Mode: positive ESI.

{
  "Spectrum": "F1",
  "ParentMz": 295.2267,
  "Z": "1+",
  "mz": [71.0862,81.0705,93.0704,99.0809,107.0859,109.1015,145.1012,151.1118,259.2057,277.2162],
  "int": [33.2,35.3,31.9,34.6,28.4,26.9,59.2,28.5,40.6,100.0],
  "assignment": ["C5H11+","C6H9+","C7H9+","C6H11O+","C8H11+","C8H13+","C11H13+","C10H15O+","C18H27O+ loss of 2 H2O","C18H29O2+ loss of H2O"]
}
Ion formula C18H31O3+; adduct and structure open. Eluted at 11.0 min.

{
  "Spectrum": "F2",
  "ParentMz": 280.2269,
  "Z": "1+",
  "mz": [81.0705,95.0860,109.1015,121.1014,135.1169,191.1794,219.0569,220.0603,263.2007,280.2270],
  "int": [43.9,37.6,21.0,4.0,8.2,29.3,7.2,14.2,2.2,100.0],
  "assignment": ["C6H9+","C7H11+","C8H13+","C9H13+","C10H15+","C14H23+ loss of C3H7NO2","","","C17H27O2+ loss of NH3","precursor"]
}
Ion formula C17H30NO2+; adduct and structure open. Eluted at 11.1 min.

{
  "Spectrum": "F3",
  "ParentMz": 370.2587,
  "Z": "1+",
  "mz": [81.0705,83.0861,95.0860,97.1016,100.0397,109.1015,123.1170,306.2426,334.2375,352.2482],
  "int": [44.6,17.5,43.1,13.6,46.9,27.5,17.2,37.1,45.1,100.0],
  "assignment": ["C6H9+","C6H11+","C7H11+","C7H13+","C4H6NO2+","C8H13+","C9H15+","C19H32NO2+ loss of CH2O2 + H2O","C20H32NO3+ loss of 2 H2O","C20H34NO4+ loss of H2O"]
}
C20H36NO5+; most likely C20H35NO5 as [M+H]+. No structure assigned. Eluted at 11.1 min.

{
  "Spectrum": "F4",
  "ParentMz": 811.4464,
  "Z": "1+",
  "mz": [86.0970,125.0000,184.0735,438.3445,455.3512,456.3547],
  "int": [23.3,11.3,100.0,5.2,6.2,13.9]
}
No annotation. Eluted at 11.2 min.

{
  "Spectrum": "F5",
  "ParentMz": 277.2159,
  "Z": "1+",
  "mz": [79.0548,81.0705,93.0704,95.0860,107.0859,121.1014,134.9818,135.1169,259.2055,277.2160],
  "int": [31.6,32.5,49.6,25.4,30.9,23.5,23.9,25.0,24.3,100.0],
  "assignment": ["C6H7+","C6H9+","C7H9+","C7H11+","C8H11+","C9H13+","","C10H15+","C18H27O+ loss of H2O","precursor"]
}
Ion formula C18H29O2+; adduct and structure open. Eluted at 11.2 min.

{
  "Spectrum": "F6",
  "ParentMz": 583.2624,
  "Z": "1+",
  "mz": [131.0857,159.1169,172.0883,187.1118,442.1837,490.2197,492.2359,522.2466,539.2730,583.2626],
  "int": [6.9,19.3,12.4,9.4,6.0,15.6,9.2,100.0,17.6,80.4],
  "assignment": ["C10H11+","C12H15+","C12H12O+•","C13H15O+","C22H29NNaO7+","C27H33NNaO6+ loss of C2H7NO3","C27H35NNaO6+ loss of C2H5NO3","C28H37NNaO7+ loss of CH3NO2","C28H40N2NaO7+ loss of CO2","precursor"]
}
[M+Na]+, C29H40N2O9, C1=C(C)CC(OC)C(O)C(C)C=C(C)C(OC(N)=O)C(OC)C=CC=C(C)C(=O)Nc2cc(O)c(OC)c1c2O, Geldanamycin [level 2]. Eluted at 11.2 min.

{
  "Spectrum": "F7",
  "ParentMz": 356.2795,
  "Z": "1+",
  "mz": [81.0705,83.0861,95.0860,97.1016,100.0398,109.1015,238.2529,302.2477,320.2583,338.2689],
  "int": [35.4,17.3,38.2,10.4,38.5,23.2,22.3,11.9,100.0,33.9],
  "assignment": ["C6H9+","C6H11+","C7H11+","C7H13+","C4H6NO2+","C8H13+","C16H32N+","C20H32NO+ loss of 3 H2O","C20H34NO2+ loss of 2 H2O","C20H36NO3+ loss of H2O"]
}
C20H38NO4+; most likely C20H37NO4 as [M+H]+. No structure assigned. Likely class: Fatty Acyls. Eluted at 11.3 min.

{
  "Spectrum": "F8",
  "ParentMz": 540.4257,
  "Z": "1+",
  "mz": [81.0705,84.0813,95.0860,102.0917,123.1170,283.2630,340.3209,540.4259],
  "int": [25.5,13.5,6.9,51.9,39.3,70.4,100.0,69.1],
  "assignment": ["C6H9+","C5H10N+","C7H11+","C5H12NO+","C9H15+","C18H35O2+","C21H42NO2+","precursor"]
}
Ion formula C31H58NO6+; adduct and structure open. Likely class: Fatty Acyls. Eluted at 11.3 min.

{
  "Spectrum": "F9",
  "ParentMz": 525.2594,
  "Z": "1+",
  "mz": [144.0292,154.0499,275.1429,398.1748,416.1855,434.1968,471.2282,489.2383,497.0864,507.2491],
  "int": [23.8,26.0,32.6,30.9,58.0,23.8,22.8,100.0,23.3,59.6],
  "assignment": ["C5H6NO4+","C7H8NO3+","C20H19O+","C26H24NO3+","C26H26NO4+","C26H28NO5+ loss of C3H9NO2","C29H31N2O4+ loss of 3 H2O","C29H33N2O5+ loss of 2 H2O","","C29H35N2O6+ loss of H2O"]
}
Best ion formula, uncertain: C29H37N2O7+. Eluted at 11.4 min.

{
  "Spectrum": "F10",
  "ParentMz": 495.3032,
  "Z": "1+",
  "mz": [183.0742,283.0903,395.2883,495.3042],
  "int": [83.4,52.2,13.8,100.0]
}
Unassigned. Eluted at 11.4 min.

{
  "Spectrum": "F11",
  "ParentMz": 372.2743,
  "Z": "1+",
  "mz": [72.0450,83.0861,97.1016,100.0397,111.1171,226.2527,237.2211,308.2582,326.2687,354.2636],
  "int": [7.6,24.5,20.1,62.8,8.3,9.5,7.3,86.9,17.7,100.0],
  "assignment": ["C3H6NO+","C6H11+","C7H13+","C4H6NO2+","C8H15+","C15H32N+","C16H29O+","C19H34NO2+ loss of CH2O2 + H2O","C19H36NO3+ loss of CH2O2","C20H36NO4+ loss of H2O"]
}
C20H38NO5+; most likely C20H37NO5 as [M+H]+. No structure assigned. Eluted at 11.5 min.
Possible structures for C20H37NO5 [M+H]+ (probability): 0.18 CCCCCCCCCCCCCCC(NC(=O)CCC(=O)O)C(=O)O (in silico); 0.82 other

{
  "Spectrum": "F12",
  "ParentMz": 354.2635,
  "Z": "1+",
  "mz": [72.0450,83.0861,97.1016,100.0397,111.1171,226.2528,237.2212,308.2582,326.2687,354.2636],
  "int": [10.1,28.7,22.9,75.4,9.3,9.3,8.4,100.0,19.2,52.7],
  "assignment": ["C3H6NO+","C6H11+","C7H13+","C4H6NO2+","C8H15+","C15H32N+","C16H29O+","C19H34NO2+ loss of CH2O2","C19H36NO3+ loss of CO","precursor"]
}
Ion formula C20H36NO4+; adduct and structure open. Possibly an in-source product of F11. Eluted at 11.5 min.

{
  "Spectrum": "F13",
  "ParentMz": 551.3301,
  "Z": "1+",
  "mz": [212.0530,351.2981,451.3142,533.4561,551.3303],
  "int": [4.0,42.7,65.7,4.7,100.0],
  "assignment": ["C7H11NNaO5+","C19H40N2NaO2+","C23H44N2NaO5+","","precursor"]
}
C27H48N2NaO8+; most likely C27H48N2O8 as [M+Na]+. No structure assigned. Eluted at 11.5 min.

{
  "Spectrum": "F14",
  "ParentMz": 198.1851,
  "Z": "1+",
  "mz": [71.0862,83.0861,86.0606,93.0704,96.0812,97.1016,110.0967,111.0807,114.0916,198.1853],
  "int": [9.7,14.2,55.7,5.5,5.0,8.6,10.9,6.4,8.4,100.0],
  "assignment": ["C5H11+","C6H11+","C4H8NO+","C7H9+","C6H10N+","C7H13+","C7H12N+ loss of C5H12O","C7H11O+ loss of C5H13N","C6H12NO+ loss of C6H12","precursor"]
}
C12H24NO+; most likely C12H23NO as [M+H]+. No structure assigned. Eluted at 11.5 min.

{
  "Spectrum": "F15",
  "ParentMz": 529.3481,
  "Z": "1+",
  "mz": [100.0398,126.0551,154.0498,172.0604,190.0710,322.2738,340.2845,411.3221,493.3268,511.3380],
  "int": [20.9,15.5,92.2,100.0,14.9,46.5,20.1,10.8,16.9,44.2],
  "assignment": ["C4H6NO2+","C6H8NO2+","C7H8NO3+","C7H10NO4+","C7H12NO5+","C20H36NO2+","C20H38NO3+","C23H43N2O4+","C27H45N2O6+ loss of 2 H2O","C27H47N2O7+ loss of H2O"]
}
C27H49N2O8+; most likely C27H48N2O8 as [M+H]+. No structure assigned. Likely class: Carboxylic acids and derivatives. Eluted at 11.6 min.

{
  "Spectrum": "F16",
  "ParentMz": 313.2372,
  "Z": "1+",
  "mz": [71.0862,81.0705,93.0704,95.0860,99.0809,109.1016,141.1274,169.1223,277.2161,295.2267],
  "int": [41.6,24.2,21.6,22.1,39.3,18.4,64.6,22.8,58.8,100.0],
  "assignment": ["C5H11+","C6H9+","C7H9+","C7H11+","C6H11O+","C8H13+","","C10H17O2+","C18H29O2+ loss of 2 H2O","C18H31O3+ loss of H2O"]
}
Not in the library, but it fragments like FA 18:2;O offset by +15.9949 = +O. (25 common, 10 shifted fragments) So [M+H]+ of C18H32O4. Probably an extra oxygen (hydroxylated or oxidized form); the site is not known. Treat the relationship as a lead only. Eluted at 11.6 min.

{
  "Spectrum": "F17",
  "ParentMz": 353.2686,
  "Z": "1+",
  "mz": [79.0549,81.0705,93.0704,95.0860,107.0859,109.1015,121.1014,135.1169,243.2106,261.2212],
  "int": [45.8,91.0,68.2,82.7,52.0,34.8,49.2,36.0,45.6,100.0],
  "assignment": ["C6H7+","C6H9+","C7H9+","C7H11+","C8H11+","C8H13+","C9H13+","C10H15+","C18H27+","C18H29O+ loss of C3H8O3"]
}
[M+H]+ of MG 18:3, C21H36O4. Eluted at 11.6 min.

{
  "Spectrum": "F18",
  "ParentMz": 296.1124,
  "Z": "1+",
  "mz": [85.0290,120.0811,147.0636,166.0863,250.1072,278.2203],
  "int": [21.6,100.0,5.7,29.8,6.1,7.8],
  "assignment": ["C4H5O2+","C8H10N+","","C9H12NO2+","C13H16NO4+ loss of CH2O2",""]
}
C14H18NO6+; most likely C14H17NO6 as [M+H]+. No structure assigned. Likely class: Carboxylic acids and derivatives. Eluted at 11.6 min.
Possible structures for C14H17NO6 [M+H]+ (probability): 0.20 O=C(CCC(O)C(=O)O)NC(Cc1ccccc1)C(=O)O (in silico); 0.03 2-[[(1R)-1-carboxy-2-phenylethyl]amino]pentanedioic acid, O=C(O)CCC(NC(Cc1ccccc1)C(=O)O)C(=O)O; 0.77 other

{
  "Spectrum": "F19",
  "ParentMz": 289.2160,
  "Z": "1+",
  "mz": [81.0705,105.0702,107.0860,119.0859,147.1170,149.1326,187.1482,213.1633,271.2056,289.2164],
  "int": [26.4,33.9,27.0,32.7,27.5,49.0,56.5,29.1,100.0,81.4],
  "assignment": ["C6H9+","C8H9+","C8H11+","C9H11+","C11H15+","C11H17+","C14H19+","C16H21+ loss of C3H8O2","C19H27O+ loss of H2O","precursor"]
}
Ion formula C19H29O2+; adduct and structure open. Eluted at 11.7 min.

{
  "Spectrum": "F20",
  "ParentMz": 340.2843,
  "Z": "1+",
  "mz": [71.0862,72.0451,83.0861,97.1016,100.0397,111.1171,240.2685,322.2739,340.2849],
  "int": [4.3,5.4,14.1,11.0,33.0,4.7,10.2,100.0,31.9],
  "assignment": ["C5H11+","C3H6NO+","C6H11+","C7H13+","C4H6NO2+","C8H15+","C16H34N+","C20H36NO2+ loss of H2O","precursor"]
}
C20H38NO3+; most likely C20H37NO3 as [M+H]+. No structure assigned. Likely class: Fatty Acyls. Eluted at 11.7 min.
Possible structures for C20H37NO3 [M+H]+ (probability): 0.20 CCCCCCC=CCCCCCCCCNC(=O)CCC(=O)O (in silico); 0.80 other

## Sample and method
Organism or sample type: Streptomyces clavuligerus
Strain: ATCC 27064
Data set: Streptomyces clavuligerus Lab
Keywords: Specialized metabolites
